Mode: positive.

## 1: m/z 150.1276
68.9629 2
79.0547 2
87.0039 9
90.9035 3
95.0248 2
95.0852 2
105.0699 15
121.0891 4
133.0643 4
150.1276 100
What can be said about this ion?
The ion is C10H16N+. (p = 0.99). RT 367 s.
Peaks:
- m/z 79.0547 C6H7+
- m/z 95.0852 C7H11+
- m/z 105.0699 C8H9+
- m/z 121.0891 C8H11N+•
- m/z 150.1276 C10H16N+ precursor

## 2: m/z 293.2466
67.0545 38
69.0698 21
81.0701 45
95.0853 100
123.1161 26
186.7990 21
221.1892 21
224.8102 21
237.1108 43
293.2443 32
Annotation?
The ion is C19H33O2+. (p = 0.91). RT 393 s.
Peaks:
- m/z 67.0545 C5H7+
- m/z 69.0698 C5H9+
- m/z 81.0701 C6H9+
- m/z 95.0853 C7H11+
- m/z 123.1161 C9H15+
- m/z 221.1892 C15H25O+
- m/z 293.2443 C19H33O2+ precursor

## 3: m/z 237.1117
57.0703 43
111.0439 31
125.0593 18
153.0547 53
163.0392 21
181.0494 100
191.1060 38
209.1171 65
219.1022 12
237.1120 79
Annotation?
The ion is C13H17O4+. (p = 0.99). RT 394 s.
Peaks:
- m/z 57.0703 C4H9+
- m/z 111.0439 C6H7O2+
- m/z 125.0593 C7H9O2+
- m/z 153.0547 C8H9O3+
- m/z 163.0392 C9H7O3+
- m/z 181.0494 C9H9O4+
- m/z 191.1060 C12H15O2+
- m/z 209.1171 C12H17O3+
- m/z 219.1022 C13H15O3+
- m/z 237.1120 C13H17O4+ precursor

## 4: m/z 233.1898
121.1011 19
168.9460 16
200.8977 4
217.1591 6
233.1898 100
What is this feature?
The ion is C16H25O+. (p = 0.97). RT 416 s.
Possible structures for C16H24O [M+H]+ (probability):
- 9-ethoxy-9-ethyltetracyclo[6.2.1.13,6.02,7]dodec-4-ene, CCOC1(CC)CC2CC1C1C3C=CC(C3)C21 (0.08)
- CCC1C(CCO)C2CC1C1C3C=CC(C3)C21 (0.04)
- something else (0.88)
Peaks:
- m/z 121.1011 C9H13+
- m/z 217.1591 C15H21O+
- m/z 233.1898 C16H25O+ precursor

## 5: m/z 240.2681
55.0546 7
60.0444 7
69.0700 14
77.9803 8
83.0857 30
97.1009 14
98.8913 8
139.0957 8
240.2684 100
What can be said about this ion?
The ion is C16H34N+. (p = 1.00). RT 426 s.
Peaks:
- m/z 55.0546 C4H7+
- m/z 69.0700 C5H9+
- m/z 83.0857 C6H11+
- m/z 97.1009 C7H13+
- m/z 240.2684 C16H34N+ precursor

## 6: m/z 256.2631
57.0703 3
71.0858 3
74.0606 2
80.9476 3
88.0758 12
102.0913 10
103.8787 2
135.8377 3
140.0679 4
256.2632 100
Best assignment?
Palmitamide, CCCCCCCCCCCCCCCC(N)=O or a close isomer (C16H33NO, [M+H]+). Class: Fatty Acyls. (p = 0.90). RT 455 s.
Possible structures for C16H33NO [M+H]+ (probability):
- Palmitamide, CCCCCCCCCCCCCCCC(N)=O (0.90)
- something else (0.10)
Peaks:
- m/z 57.0703 C4H9+
- m/z 71.0858 C5H11+
- m/z 74.0606 C3H8NO+
- m/z 88.0758 C4H10NO+
- m/z 102.0913 C5H12NO+
- m/z 256.2632 C16H34NO+ precursor

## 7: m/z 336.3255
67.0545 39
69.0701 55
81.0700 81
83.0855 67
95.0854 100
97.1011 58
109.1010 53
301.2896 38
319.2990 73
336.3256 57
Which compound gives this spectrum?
The ion is C22H42NO+. (p = 0.99). RT 461 s.
Peaks:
- m/z 67.0545 C5H7+
- m/z 69.0701 C5H9+
- m/z 81.0700 C6H9+
- m/z 83.0855 C6H11+
- m/z 95.0854 C7H11+
- m/z 97.1011 C7H13+
- m/z 109.1010 C8H13+
- m/z 301.2896 C22H37+
- m/z 319.2990 C22H39O+
- m/z 336.3256 C22H42NO+ precursor

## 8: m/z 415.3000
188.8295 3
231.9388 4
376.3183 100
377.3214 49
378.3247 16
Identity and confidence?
Unassigned. RT 462 s.

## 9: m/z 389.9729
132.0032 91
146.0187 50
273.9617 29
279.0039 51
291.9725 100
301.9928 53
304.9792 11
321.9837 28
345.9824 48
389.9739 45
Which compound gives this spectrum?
Unassigned. RT 491 s.

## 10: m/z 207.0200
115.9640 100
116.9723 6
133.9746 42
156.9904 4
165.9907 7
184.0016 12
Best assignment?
Unknown. RT 552 s.

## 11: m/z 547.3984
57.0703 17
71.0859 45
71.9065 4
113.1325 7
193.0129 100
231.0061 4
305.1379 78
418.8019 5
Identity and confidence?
The ion is C33H55O6+. Class: Benzene and substituted derivatives. (p = 1.00). RT 612 s.
Peaks:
- m/z 57.0703 C4H9+
- m/z 71.0859 C5H11+
- m/z 113.1325 C8H17+
- m/z 193.0129 C9H5O5+
- m/z 305.1379 C17H21O5+

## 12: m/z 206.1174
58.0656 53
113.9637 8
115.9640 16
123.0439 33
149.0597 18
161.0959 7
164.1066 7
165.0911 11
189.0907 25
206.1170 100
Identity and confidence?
The ion is C12H16NO2+. (p = 0.99). RT 707 s.
Peaks:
- m/z 58.0656 C3H8N+
- m/z 123.0439 C7H7O2+
- m/z 149.0597 C9H9O2+
- m/z 161.0959 C11H13O+
- m/z 164.1066 C10H14NO+
- m/z 165.0911 C10H13O2+
- m/z 189.0907 C12H13O2+
- m/z 206.1170 C12H16NO2+ precursor

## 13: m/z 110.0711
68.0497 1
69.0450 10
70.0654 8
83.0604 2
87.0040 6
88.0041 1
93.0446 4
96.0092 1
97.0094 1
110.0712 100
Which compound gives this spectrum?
The ion is C5H8N3+. (p = 1.00). RT 707 s.
Peaks:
- m/z 68.0497 C4H6N+
- m/z 69.0450 C3H5N2+
- m/z 70.0654 C4H8N+
- m/z 83.0604 C4H7N2+
- m/z 93.0446 C5H5N2+
- m/z 110.0712 C5H8N3+ precursor

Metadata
Sample origin: Homo sapiens
MS platform: Q Exactive
Study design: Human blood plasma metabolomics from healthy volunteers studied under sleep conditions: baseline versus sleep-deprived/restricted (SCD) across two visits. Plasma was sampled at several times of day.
This injection: clinical group: sleep deprivation; method: C18 positive mode Q Exactive; extract: methanol-water (4:1); sampling clock time: 23:15; material: blood plasma; time: Visit1
Study: ONR Primary - Human-Plasma
Keywords: GNPS, metabolomics, sleep, humans
